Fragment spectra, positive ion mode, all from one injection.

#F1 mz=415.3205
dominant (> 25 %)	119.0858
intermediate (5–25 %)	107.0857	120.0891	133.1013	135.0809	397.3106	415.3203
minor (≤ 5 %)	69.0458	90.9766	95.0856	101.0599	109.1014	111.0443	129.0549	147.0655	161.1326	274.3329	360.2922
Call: Composition C27H43O3+; not identified further. Class: Steroids and steroid derivatives. RT 300 s.
Peaks: 415.3203 C27H43O3+ precursor | 397.3106 C27H41O2+ (H2O lost) | 161.1326 C12H17+ | 135.0809 C9H11O+ | 133.1013 C10H13+ | 119.0858 C9H11+ | 107.0857 C8H11+

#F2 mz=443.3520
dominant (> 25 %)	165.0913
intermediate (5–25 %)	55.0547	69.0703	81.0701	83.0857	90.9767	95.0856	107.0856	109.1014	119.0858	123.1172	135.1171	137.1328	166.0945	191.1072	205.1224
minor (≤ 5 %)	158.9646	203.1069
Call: Composition C29H47O3+; not identified further. Class: Prenol lipids. RT 327 s.
Peaks: 205.1224 C13H17O2+ | 203.1069 C13H15O2+ | 191.1072 C12H15O2+ | 165.0913 C10H13O2+ | 137.1328 C10H17+ | 135.1171 C10H15+ | 123.1172 C9H15+ | 119.0858 C9H11+ | 109.1014 C8H13+ | 107.0856 C8H11+ | 95.0856 C7H11+ | 83.0857 C6H11+ | 81.0701 C6H9+ | 69.0703 C5H9+ | 55.0547 C4H7+

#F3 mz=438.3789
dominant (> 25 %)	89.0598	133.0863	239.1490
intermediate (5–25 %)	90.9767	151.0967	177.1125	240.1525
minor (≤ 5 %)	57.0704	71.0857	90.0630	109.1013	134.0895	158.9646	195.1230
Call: Ion C23H52NO6+, likely [M+NH4]+ of C23H48O6; structure open. RT 384 s.
Peaks: 239.1490 C10H23O6+ (C13H29N lost) | 151.0967 C6H15O4+
Structure candidates for C23H48O6 [M+NH4]+, most likely first: 2-[2-[2-[2-(2-tridecoxyethoxy)ethoxy]ethoxy]ethoxy]ethanol, CCCCCCCCCCCCCOCCOCCOCCOCCOCCO: 0.13 | CCCCCCCCCCCC(C)OCCOCCOCCOCCOCCO (in silico): 0.08 | CCCCCCCC(CCCCC)OCCOCCOCCOCCOCCO: 0.03 | not listed: 0.76

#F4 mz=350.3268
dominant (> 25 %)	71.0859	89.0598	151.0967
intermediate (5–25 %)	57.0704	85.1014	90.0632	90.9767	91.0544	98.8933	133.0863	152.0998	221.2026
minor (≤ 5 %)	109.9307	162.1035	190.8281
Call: Ion C19H44NO4+, likely [M+NH4]+ of C19H40O4; structure open. Class: Organooxygen compounds. RT 372 s.
Peaks: 151.0967 C6H15O4+ (C13H29N lost) | 91.0544 C7H7+ | 85.1014 C6H13+ | 71.0859 C5H11+ | 57.0704 C4H9+
Structure candidates for C19H40O4 [M+NH4]+, most likely first: 2-[2-(2-tridecoxyethoxy)ethoxy]ethanol, CCCCCCCCCCCCCOCCOCCOCCO: 0.50 | 2-[2-(2-tridecan-2-yloxyethoxy)ethoxy]ethanol, CCCCCCCCCCCC(C)OCCOCCOCCO: 0.09 | not listed: 0.41

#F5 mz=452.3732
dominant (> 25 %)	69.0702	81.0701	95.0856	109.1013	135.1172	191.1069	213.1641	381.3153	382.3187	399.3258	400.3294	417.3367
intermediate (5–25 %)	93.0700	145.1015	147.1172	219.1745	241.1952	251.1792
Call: Ion C27H50NO4+, likely [M+NH4]+ of C27H46O4; structure open. RT 293 s.
Peaks: 417.3367 C27H45O3+ (H2O + NH3 lost) | 399.3258 C27H43O2+ (2 H2O + NH3 lost) | 381.3153 C27H41O+ (H9NO3 lost) | 241.1952 C18H25+ | 219.1745 C15H23O+ | 213.1641 C16H21+ | 191.1069 C12H15O2+ | 147.1172 C11H15+ | 145.1015 C11H13+ | 135.1172 C10H15+ | 109.1013 C8H13+ | 95.0856 C7H11+ | 93.0700 C7H9+ | 81.0701 C6H9+ | 69.0702 C5H9+

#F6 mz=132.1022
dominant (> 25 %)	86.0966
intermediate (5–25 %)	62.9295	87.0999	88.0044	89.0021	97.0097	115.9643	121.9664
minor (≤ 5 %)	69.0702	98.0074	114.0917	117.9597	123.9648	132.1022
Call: Ion C6H14NO2+, likely [M+H]+ of C6H13NO2; structure open. Class: Carboxylic acids and derivatives. RT 361 s.
Peaks: 132.1022 C6H14NO2+ precursor | 86.0966 C5H12N+ (CH2O2 lost)
Structure candidates for C6H13NO2 [M+H]+, most likely first: Leucine, CC(C)CC(N)C(=O)O: 0.13 | Isoleucine, CCC(C)C(N)C(=O)O: 0.06 | Norleucine, CCCCC(N)C(=O)O: 0.04 | not listed: 0.77

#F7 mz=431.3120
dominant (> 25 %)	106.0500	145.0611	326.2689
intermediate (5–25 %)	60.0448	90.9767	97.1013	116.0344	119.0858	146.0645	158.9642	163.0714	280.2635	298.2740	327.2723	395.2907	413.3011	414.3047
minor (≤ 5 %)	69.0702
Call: Ion C22H43N2O6+, likely [M+H]+ of C22H42N2O6; structure open. Class: Carboxylic acids and derivatives. RT 321 s.
Peaks: 413.3011 C22H41N2O5+ (H2O lost) | 395.2907 C22H39N2O4+ (2 H2O lost) | 326.2689 C19H36NO3+ (C3H7NO3 lost) | 298.2740 C18H36NO2+ (C4H7NO4 lost) | 280.2635 C18H34NO+ (C4H9NO5 lost) | 163.0714 C5H11N2O4+ | 145.0611 C5H9N2O3+ | 119.0858 C9H11+ | 116.0344 C4H6NO3+ | 106.0500 C3H8NO3+ | 97.1013 C7H13+ | 69.0702 C5H9+ | 60.0448 C2H6NO+
Structure candidates for C22H42N2O6 [M+H]+, most likely first: N-3-hydroxy-13-methyl-hexadecanoyl glycyl-serine, CC(C)CCCCCCCCCCCC(O)CC(=O)NCC(=O)NC(CO)C(=O)O: 0.30 | CCCCCCCCCCCCCCC(O)CC(=O)NCC(=O)NC(CO)C(=O)O (in silico): 0.03 | CCCC(C)CCCCCCCCCC(O)CC(=O)NCC(=O)NC(CO)C(=O)O: 0.03 | not listed: 0.64

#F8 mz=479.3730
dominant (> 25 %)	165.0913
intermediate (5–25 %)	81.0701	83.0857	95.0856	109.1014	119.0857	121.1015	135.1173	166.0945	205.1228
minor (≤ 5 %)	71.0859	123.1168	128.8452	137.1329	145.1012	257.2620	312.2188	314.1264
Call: Ion C29H51O5+, likely [M+H]+ of C29H50O5; structure open. Class: Prenol lipids. RT 321 s.
Peaks: 205.1228 C13H17O2+ | 165.0913 C10H13O2+ | 145.1012 C11H13+ | 137.1329 C10H17+ | 135.1173 C10H15+ | 123.1168 C9H15+ | 121.1015 C9H13+ | 119.0857 C9H11+ | 109.1014 C8H13+ | 95.0856 C7H11+ | 83.0857 C6H11+ | 81.0701 C6H9+ | 71.0859 C5H11+
Structure candidates for C29H50O5 [M+H]+, most likely first: Cc1c(C)c2c(c(C)c1O)CCC(C)(CCCC(C)CCCC(C)(O)CCC(O)C(C)(C)O)O2: 0.30 | Cc1c(C)c2c(c(C)c1O)CCC(C)(CCCC(CO)CCCC(CO)CCCC(C)CO)O2: 0.12 | CCC(O)C(O)CCC(C)(O)CCCC(C)CCCC1(C)CCc2c(C)c(O)c(C)c(C)c2O1: 0.06 | not listed: 0.52

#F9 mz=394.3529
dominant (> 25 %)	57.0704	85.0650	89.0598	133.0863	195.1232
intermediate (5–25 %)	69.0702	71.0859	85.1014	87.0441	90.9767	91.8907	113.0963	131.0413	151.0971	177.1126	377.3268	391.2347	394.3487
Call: Ion C21H48NO5+, likely [M+NH4]+ of C21H44O5; structure open. Class: Organooxygen compounds. RT 373 s.
Peaks: 394.3487 C21H48NO5+ precursor | 377.3268 C21H45O5+ (NH3 lost) | 195.1232 C8H19O5+ (C13H29N lost) | 151.0971 C6H15O4+ | 113.0963 C7H13O+ | 87.0441 C4H7O2+ | 85.1014 C6H13+ | 85.0650 C5H9O+ | 71.0859 C5H11+ | 69.0702 C5H9+ | 57.0704 C4H9+
Structure candidates for C21H44O5 [M+NH4]+, most likely first: 2-[2-[2-(2-tridecoxyethoxy)ethoxy]ethoxy]ethanol, CCCCCCCCCCCCCOCCOCCOCCOCCO: 0.30 | 2-[2-[2-[2-(11-methyldodecoxy)ethoxy]ethoxy]ethoxy]ethanol, CC(C)CCCCCCCCCCOCCOCCOCCOCCO: 0.05 | not listed: 0.65

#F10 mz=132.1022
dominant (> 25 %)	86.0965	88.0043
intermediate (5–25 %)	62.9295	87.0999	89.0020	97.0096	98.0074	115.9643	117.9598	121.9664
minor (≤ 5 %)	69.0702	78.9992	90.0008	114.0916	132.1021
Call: Ion C6H14NO2+, likely [M+H]+ of C6H13NO2; structure open. Class: Carboxylic acids and derivatives. RT 383 s.
Peaks: 132.1021 C6H14NO2+ precursor | 86.0965 C5H12N+ (CH2O2 lost) | 69.0702 C5H9+ (CH5NO2 lost)
Structure candidates for C6H13NO2 [M+H]+, most likely first: Leucine, CC(C)CC(N)C(=O)O: 0.13 | Isoleucine, CCC(C)C(N)C(=O)O: 0.06 | Norleucine, CCCCC(N)C(=O)O: 0.04 | not listed: 0.77

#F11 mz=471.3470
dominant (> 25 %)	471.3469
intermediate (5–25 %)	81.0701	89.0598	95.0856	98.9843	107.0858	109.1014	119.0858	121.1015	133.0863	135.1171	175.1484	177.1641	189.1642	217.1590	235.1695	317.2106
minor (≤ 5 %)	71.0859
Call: C30H46O4, [M+H]+: enoxolone or an isomer (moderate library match). CC1(C(=O)O)CCC2(C)CCC3(C)C(=CC(=O)C4C5(C)CCC(O)C(C)(C)C5CCC43C)C2C1 The spectrum does not separate it from CC1(C(=O)O)CCC2(C)CCC3(C)C(=C2C1)CC(=O)C1C2(C)CCC(O)C(C)(C)C2CCC13C. RT 352 s.
Peaks: 471.3469 C30H47O4+ precursor | 317.2106 C20H29O3+ (C10H18O lost) | 235.1695 C15H23O2+ | 217.1590 C15H21O+ | 189.1642 C14H21+ | 177.1641 C13H21+ | 175.1484 C13H19+ | 135.1171 C10H15+ | 121.1015 C9H13+ | 119.0858 C9H11+ | 109.1014 C8H13+ | 107.0858 C8H11+ | 95.0856 C7H11+ | 81.0701 C6H9+

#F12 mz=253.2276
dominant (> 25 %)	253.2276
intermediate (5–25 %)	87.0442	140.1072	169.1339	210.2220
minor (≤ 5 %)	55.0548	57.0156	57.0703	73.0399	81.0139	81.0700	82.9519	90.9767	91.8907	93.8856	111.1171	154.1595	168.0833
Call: Composition C15H29N2O+; not identified further. RT 315 s.
Peaks: 253.2276 C15H29N2O+ precursor | 210.2220 C14H28N+ (HNCO lost) | 169.1339 C9H17N2O+ (C6H12 lost) | 154.1595 C10H20N+ (C5H9NO lost) | 140.1072 C8H14NO+ (C7H15N lost) | 111.1171 C8H15+ (C7H14N2O lost) | 81.0700 C6H9+ (C9H20N2O lost) | 73.0399 C2H5N2O+ (C13H24 lost) | 57.0703 C4H9+ (C11H20N2O lost) | 55.0548 C4H7+ (C11H22N2O lost)

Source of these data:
Organism or sample type: Homo sapiens
Acquired on: Q Exactive
Study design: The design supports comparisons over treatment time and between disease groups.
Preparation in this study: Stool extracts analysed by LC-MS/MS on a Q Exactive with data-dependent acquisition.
Sample: material: feces; time: week 6; clinical group: Crohn's disease
Data set: Untargeted Metabolomics Samples UCSD
